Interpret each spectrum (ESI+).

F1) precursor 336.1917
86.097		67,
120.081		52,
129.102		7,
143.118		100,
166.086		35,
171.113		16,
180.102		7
Likely formula C17H25N3O4 ([M+H]+, ion C17H26N3O4+). tR 4.7 min.
Peak formulas, by exact mass: 86.097: C5H12N+; 129.102: C6H13N2O+; 143.118: C7H15N2O+; 166.086: C9H12NO2+; 171.113: C8H15N2O2+; 180.102: C10H14NO2+
Structure candidates for C17H25N3O4 [M+H]+, most likely first: Gly-Leu-Phe, CC(C)CC(NC(=O)CN)C(=O)NC(Cc1ccccc1)C(=O)O (0.20); Leu-Gly-Phe, CC(C)CC(N)C(=O)NCC(=O)NC(Cc1ccccc1)C(=O)O (0.05); Val-Ala-Phe, CC(NC(=O)C(N)C(C)C)C(=O)NC(Cc1ccccc1)C(=O)O (0.04); something else (0.71)

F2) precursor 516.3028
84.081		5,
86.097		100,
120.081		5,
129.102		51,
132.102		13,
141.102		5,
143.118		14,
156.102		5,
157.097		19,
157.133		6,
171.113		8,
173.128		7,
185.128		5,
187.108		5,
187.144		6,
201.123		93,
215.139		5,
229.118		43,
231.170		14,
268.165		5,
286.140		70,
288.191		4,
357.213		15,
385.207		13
Likely formula C23H41N5O8 ([M+H]+, ion C23H42N5O8+). tR 4.7 min.
Peak formulas, by exact mass: 84.081: C5H10N+; 86.097: C5H12N+; 129.102: C6H13N2O+; 132.102: C6H14NO2+; 141.102: C7H13N2O+; 143.118: C7H15N2O+; 156.102: C8H14NO2+; 157.097: C7H13N2O2+; 157.133: C8H17N2O+; 171.113: C8H15N2O2+; 173.128: C8H17N2O2+; 185.128: C9H17N2O2+; 187.108: C8H15N2O3+; 187.144: C9H19N2O2+; 201.123: C9H17N2O3+; 215.139: C10H19N2O3+; 229.118: C10H17N2O4+; 231.170: C11H23N2O3+; 268.165: C13H22N3O3+; 286.140: C12H20N3O5+; 288.191: C13H26N3O4+; 357.213: C16H29N4O5+

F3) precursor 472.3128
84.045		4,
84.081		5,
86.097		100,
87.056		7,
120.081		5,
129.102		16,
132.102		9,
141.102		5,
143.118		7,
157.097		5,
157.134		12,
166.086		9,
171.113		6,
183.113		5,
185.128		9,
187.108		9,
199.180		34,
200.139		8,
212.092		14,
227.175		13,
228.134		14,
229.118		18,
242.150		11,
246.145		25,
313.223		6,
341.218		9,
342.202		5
Likely formula C22H41N5O6 ([M+H]+, ion C22H42N5O6+). tR 4.7 min.
Peak formulas, by exact mass: 84.045: C4H6NO+; 84.081: C5H10N+; 86.097: C5H12N+; 87.056: C3H7N2O+; 129.102: C6H13N2O+; 132.102: C6H14NO2+; 141.102: C7H13N2O+; 143.118: C7H15N2O+; 157.097: C7H13N2O2+; 157.134: C8H17N2O+; 166.086: C9H12NO2+; 171.113: C8H15N2O2+; 183.113: C9H15N2O2+; 185.128: C9H17N2O2+; 187.108: C8H15N2O3+; 199.180: C11H23N2O+; 200.139: C9H18N3O2+; 212.092: C10H14NO4+; 227.175: C12H23N2O2+; 228.134: C10H18N3O3+; 229.118: C10H17N2O4+; 242.150: C11H20N3O3+; 246.145: C10H20N3O4+; 313.223: C15H29N4O3+; 341.218: C16H29N4O4+; 342.202: C16H28N3O5+

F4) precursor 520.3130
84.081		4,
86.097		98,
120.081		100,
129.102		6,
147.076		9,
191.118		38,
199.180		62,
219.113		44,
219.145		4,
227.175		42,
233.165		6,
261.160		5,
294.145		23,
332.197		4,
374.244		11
Likely formula C26H41N5O6 ([M+H]+, ion C26H42N5O6+). Likely class: Polypeptides. tR 4.7 min.
Peak formulas, by exact mass: 84.081: C5H10N+; 86.097: C5H12N+; 129.102: C6H13N2O+; 147.076: C5H11N2O3+; 191.118: C11H15N2O+; 199.180: C11H23N2O+; 219.113: C12H15N2O2+; 219.145: C8H19N4O3+; 227.175: C12H23N2O2+; 233.165: C14H21N2O+; 261.160: C15H21N2O2+; 294.145: C14H20N3O4+; 332.197: C18H26N3O3+; 374.244: C21H32N3O3+

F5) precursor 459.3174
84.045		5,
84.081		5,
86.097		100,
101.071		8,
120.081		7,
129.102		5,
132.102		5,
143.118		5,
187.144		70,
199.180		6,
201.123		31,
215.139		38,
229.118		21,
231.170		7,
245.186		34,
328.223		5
Likely formula C22H42N4O6 ([M+H]+, ion C22H43N4O6+). tR 4.9 min.
Peak formulas, by exact mass: 84.045: C4H6NO+; 84.081: C5H10N+; 86.097: C5H12N+; 101.071: C4H9N2O+; 129.102: C6H13N2O+; 132.102: C6H14NO2+; 143.118: C7H15N2O+; 187.144: C9H19N2O2+; 199.180: C11H23N2O+; 201.123: C9H17N2O3+; 215.139: C10H19N2O3+; 229.118: C10H17N2O4+; 231.170: C11H23N2O3+; 245.186: C12H25N2O3+; 328.223: C16H30N3O4+

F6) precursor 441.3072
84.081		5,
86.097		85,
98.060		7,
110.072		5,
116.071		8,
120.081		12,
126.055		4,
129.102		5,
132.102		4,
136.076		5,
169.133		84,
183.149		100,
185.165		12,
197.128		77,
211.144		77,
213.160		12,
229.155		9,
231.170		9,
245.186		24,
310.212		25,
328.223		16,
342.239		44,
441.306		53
Likely formula C22H40N4O5 ([M+H]+, ion C22H41N4O5+). tR 4.9 min.
Peak formulas, by exact mass: 84.081: C5H10N+; 86.097: C5H12N+; 98.060: C5H8NO+; 110.072: C5H8N3+; 116.071: C5H10NO2+; 126.055: C6H8NO2+; 129.102: C6H13N2O+; 132.102: C6H14NO2+; 136.076: C8H10NO+; 169.133: C9H17N2O+; 183.149: C10H19N2O+; 185.165: C10H21N2O+; 197.128: C10H17N2O2+; 211.144: C11H19N2O2+; 213.160: C11H21N2O2+; 229.155: C11H21N2O3+; 231.170: C11H23N2O3+; 245.186: C12H25N2O3+; 310.212: C16H28N3O3+; 328.223: C16H30N3O4+; 342.239: C17H32N3O4+ loss of C5H9NO; 441.306: precursor

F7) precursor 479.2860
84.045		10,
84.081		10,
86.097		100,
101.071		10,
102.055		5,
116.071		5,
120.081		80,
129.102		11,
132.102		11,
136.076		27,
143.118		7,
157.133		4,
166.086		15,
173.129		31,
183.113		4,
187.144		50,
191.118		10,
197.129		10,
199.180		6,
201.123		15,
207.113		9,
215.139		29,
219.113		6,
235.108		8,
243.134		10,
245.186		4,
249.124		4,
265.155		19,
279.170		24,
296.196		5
Likely formula C24H38N4O6 ([M+H]+, ion C24H39N4O6+). Likely class: Polypeptides. tR 4.9 min.
Peak formulas, by exact mass: 84.045: C4H6NO+; 84.081: C5H10N+; 86.097: C5H12N+; 101.071: C4H9N2O+; 102.055: C4H8NO2+; 116.071: C5H10NO2+; 129.102: C6H13N2O+; 132.102: C6H14NO2+; 136.076: C8H10NO+; 143.118: C7H15N2O+; 157.133: C8H17N2O+; 166.086: C9H12NO2+; 173.129: C8H17N2O2+; 183.113: C9H15N2O2+; 187.144: C9H19N2O2+; 191.118: C11H15N2O+; 197.129: C10H17N2O2+; 199.180: C11H23N2O+; 201.123: C9H17N2O3+; 207.113: C11H15N2O2+; 215.139: C10H19N2O3+; 219.113: C12H15N2O2+; 235.108: C12H15N2O3+; 243.134: C11H19N2O4+; 245.186: C12H25N2O3+; 249.124: C13H17N2O3+; 265.155: C14H21N2O3+; 279.170: C15H23N2O3+

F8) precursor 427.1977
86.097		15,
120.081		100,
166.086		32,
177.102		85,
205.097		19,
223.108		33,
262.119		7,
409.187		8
Likely formula C22H26N4O5 ([M+H]+, ion C22H27N4O5+). Likely class: Carboxylic acids and derivatives. tR 4.9 min.
Peak formulas, by exact mass: 86.097: C5H12N+; 166.086: C9H12NO2+; 177.102: C10H13N2O+; 205.097: C11H13N2O2+; 223.108: C11H15N2O3+; 262.119: C13H16N3O3+; 409.187: C22H25N4O4+ loss of H2O
Structure candidates for C22H26N4O5 [M+H]+, most likely first: PheGlyGlyPhe, NC(Cc1ccccc1)C(=O)NCC(=O)NCC(=O)NC(Cc1ccccc1)C(=O)O (0.12); NCC(=O)NC(Cc1ccccc1)C(=O)NCC(=O)NC(Cc1ccccc1)C(=O)O (in silico) (0.09); NC(Cc1ccccc1)C(=O)NCC(=O)NC(Cc1ccccc1)C(=O)NCC(=O)O (0.03); NCC(=O)NC(Cc1ccccc1)C(=O)OC(=O)C(Cc1ccccc1)NC(=O)CN (in silico) (0.03); something else (0.73)

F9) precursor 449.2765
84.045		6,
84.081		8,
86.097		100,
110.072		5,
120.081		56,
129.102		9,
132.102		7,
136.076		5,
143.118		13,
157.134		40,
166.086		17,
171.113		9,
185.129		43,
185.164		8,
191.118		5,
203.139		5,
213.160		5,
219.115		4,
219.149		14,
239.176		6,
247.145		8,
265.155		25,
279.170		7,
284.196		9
Likely formula C23H36N4O5 ([M+H]+, ion C23H37N4O5+). Likely class: Polypeptides. tR 5.0 min.
Peak formulas, by exact mass: 84.045: C4H6NO+; 84.081: C5H10N+; 86.097: C5H12N+; 110.072: C5H8N3+; 129.102: C6H13N2O+; 132.102: C6H14NO2+; 136.076: C8H10NO+; 143.118: C7H15N2O+; 157.134: C8H17N2O+; 166.086: C9H12NO2+; 171.113: C8H15N2O2+; 185.129: C9H17N2O2+; 185.164: C10H21N2O+; 191.118: C11H15N2O+; 203.139: C9H19N2O3+; 213.160: C11H21N2O2+; 219.149: C13H19N2O+; 239.176: C13H23N2O2+; 247.145: C14H19N2O2+; 265.155: C14H21N2O3+; 279.170: C15H23N2O3+; 284.196: C14H26N3O3+

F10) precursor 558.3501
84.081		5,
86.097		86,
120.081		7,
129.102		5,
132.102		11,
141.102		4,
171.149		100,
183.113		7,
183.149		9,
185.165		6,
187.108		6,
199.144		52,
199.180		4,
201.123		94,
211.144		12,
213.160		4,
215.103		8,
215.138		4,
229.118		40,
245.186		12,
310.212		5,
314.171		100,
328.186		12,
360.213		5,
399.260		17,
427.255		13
Likely formula C26H47N5O8 ([M+H]+, ion C26H48N5O8+). tR 5.0 min.
Peak formulas, by exact mass: 84.081: C5H10N+; 86.097: C5H12N+; 129.102: C6H13N2O+; 132.102: C6H14NO2+; 141.102: C7H13N2O+; 171.149: C9H19N2O+; 183.113: C9H15N2O2+; 183.149: C10H19N2O+; 185.165: C10H21N2O+; 187.108: C8H15N2O3+; 199.144: C10H19N2O2+; 199.180: C11H23N2O+; 201.123: C9H17N2O3+; 211.144: C11H19N2O2+; 213.160: C11H21N2O2+; 215.103: C9H15N2O4+; 229.118: C10H17N2O4+; 245.186: C12H25N2O3+; 310.212: C16H28N3O3+; 314.171: C14H24N3O5+; 328.186: C15H26N3O5+; 360.213: C16H30N3O6+; 399.260: C19H35N4O5+; 427.255: C20H35N4O6+

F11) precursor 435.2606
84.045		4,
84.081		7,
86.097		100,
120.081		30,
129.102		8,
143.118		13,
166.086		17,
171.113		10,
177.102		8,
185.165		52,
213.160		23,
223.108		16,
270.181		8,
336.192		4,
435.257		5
Likely formula C22H34N4O5 ([M+H]+, ion C22H35N4O5+). Likely class: Polypeptides. tR 5.0 min.
Peak formulas, by exact mass: 84.045: C4H6NO+; 84.081: C5H10N+; 86.097: C5H12N+; 129.102: C6H13N2O+; 143.118: C7H15N2O+; 166.086: C9H12NO2+; 171.113: C8H15N2O2+; 177.102: C10H13N2O+; 185.165: C10H21N2O+; 213.160: C11H21N2O2+; 223.108: C11H15N2O3+; 270.181: C13H24N3O3+; 336.192: C17H26N3O4+ loss of C5H9NO; 435.257: precursor

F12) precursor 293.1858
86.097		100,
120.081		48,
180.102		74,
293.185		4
Likely formula C16H24N2O3 ([M+H]+, ion C16H25N2O3+). Likely class: Carboxylic acids and derivatives. tR 5.0 min.
Peak formulas, by exact mass: 86.097: C5H12N+; 180.102: C10H14NO2+; 293.185: precursor
Structure candidates for C16H24N2O3 [M+H]+, most likely first: COC(=O)C(Cc1ccccc1)NC(=O)C(N)CC(C)C (0.53); something else (0.47)

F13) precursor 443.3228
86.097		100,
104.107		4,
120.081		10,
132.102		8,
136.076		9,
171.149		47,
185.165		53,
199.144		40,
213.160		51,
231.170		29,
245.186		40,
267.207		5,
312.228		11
Likely formula C22H42N4O5 ([M+H]+, ion C22H43N4O5+). tR 5.1 min.
Peak formulas, by exact mass: 86.097: C5H12N+; 104.107: C5H14NO+; 132.102: C6H14NO2+; 136.076: C8H10NO+; 171.149: C9H19N2O+; 185.165: C10H21N2O+; 199.144: C10H19N2O2+; 213.160: C11H21N2O2+; 231.170: C11H23N2O3+; 245.186: C12H25N2O3+; 267.207: C15H27N2O2+; 312.228: C16H30N3O3+

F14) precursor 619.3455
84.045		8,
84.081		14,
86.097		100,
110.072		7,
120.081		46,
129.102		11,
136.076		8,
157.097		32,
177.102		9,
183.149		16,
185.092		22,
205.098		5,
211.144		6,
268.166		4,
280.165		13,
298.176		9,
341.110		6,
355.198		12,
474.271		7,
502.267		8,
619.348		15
Likely formula C30H46N6O8 ([M+H]+, ion C30H47N6O8+). tR 5.1 min.
Peak formulas, by exact mass: 84.045: C4H6NO+; 84.081: C5H10N+; 86.097: C5H12N+; 110.072: C5H8N3+; 129.102: C6H13N2O+; 136.076: C8H10NO+; 157.097: C7H13N2O2+; 177.102: C10H13N2O+; 183.149: C10H19N2O+; 185.092: C8H13N2O3+; 205.098: C11H13N2O2+; 211.144: C11H19N2O2+; 268.166: C13H22N3O3+; 280.165: C14H22N3O3+; 298.176: C14H24N3O4+; 341.110: C13H17N4O7+; 355.198: C16H27N4O5+; 474.271: C24H36N5O5+; 502.267: C25H36N5O6+; 619.348: precursor

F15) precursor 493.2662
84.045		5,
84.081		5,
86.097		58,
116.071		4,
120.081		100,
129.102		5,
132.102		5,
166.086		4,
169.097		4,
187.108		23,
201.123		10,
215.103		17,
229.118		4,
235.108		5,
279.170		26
Likely formula C24H36N4O7 ([M+H]+, ion C24H37N4O7+). Likely class: Polypeptides. tR 5.1 min.
Peak formulas, by exact mass: 84.045: C4H6NO+; 84.081: C5H10N+; 86.097: C5H12N+; 116.071: C5H10NO2+; 129.102: C6H13N2O+; 132.102: C6H14NO2+; 166.086: C9H12NO2+; 169.097: C8H13N2O2+; 187.108: C8H15N2O3+; 201.123: C9H17N2O3+; 215.103: C9H15N2O4+; 229.118: C10H17N2O4+; 235.108: C12H15N2O3+; 279.170: C15H23N2O3+

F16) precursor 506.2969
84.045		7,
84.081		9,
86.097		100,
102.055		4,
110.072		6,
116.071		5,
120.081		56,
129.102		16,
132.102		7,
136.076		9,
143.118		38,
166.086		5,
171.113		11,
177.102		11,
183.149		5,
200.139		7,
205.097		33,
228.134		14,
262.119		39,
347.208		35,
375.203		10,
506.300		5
Likely formula C25H39N5O6 ([M+H]+, ion C25H40N5O6+). Likely class: Polypeptides. tR 5.1 min.
Peak formulas, by exact mass: 84.045: C4H6NO+; 84.081: C5H10N+; 86.097: C5H12N+; 102.055: C4H8NO2+; 110.072: C5H8N3+; 116.071: C5H10NO2+; 129.102: C6H13N2O+; 132.102: C6H14NO2+; 136.076: C8H10NO+; 143.118: C7H15N2O+; 166.086: C9H12NO2+; 171.113: C8H15N2O2+; 177.102: C10H13N2O+; 183.149: C10H19N2O+; 200.139: C9H18N3O2+; 205.097: C11H13N2O2+; 228.134: C10H18N3O3+; 262.119: C13H16N3O3+; 347.208: C18H27N4O3+; 375.203: C19H27N4O4+; 506.300: precursor

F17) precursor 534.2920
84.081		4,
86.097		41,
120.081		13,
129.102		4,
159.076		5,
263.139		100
The ion is C26H40N5O7+. Likely class: Polypeptides. tR 5.2 min.
Peak formulas, by exact mass: 84.081: C5H10N+; 86.097: C5H12N+; 129.102: C6H13N2O+; 159.076: C6H11N2O3+; 263.139: C14H19N2O3+

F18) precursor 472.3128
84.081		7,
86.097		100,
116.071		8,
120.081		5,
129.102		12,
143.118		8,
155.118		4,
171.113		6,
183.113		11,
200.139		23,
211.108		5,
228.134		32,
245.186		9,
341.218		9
Likely formula C22H41N5O6 ([M+H]+, ion C22H42N5O6+). tR 5.2 min.
Peak formulas, by exact mass: 84.081: C5H10N+; 86.097: C5H12N+; 116.071: C5H10NO2+; 129.102: C6H13N2O+; 143.118: C7H15N2O+; 155.118: C8H15N2O+; 171.113: C8H15N2O2+; 183.113: C9H15N2O2+; 200.139: C9H18N3O2+; 211.108: C10H15N2O3+; 228.134: C10H18N3O3+; 245.186: C12H25N2O3+; 341.218: C16H29N4O4+

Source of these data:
Species named by the depositors: Lingulodinium
Mass spectrometer: Q Exactive
Sample metadata: method: positive mode; material: seawater dissolved organic matter (PPL extracted); setting: coastal pier, red tide bloom
Title: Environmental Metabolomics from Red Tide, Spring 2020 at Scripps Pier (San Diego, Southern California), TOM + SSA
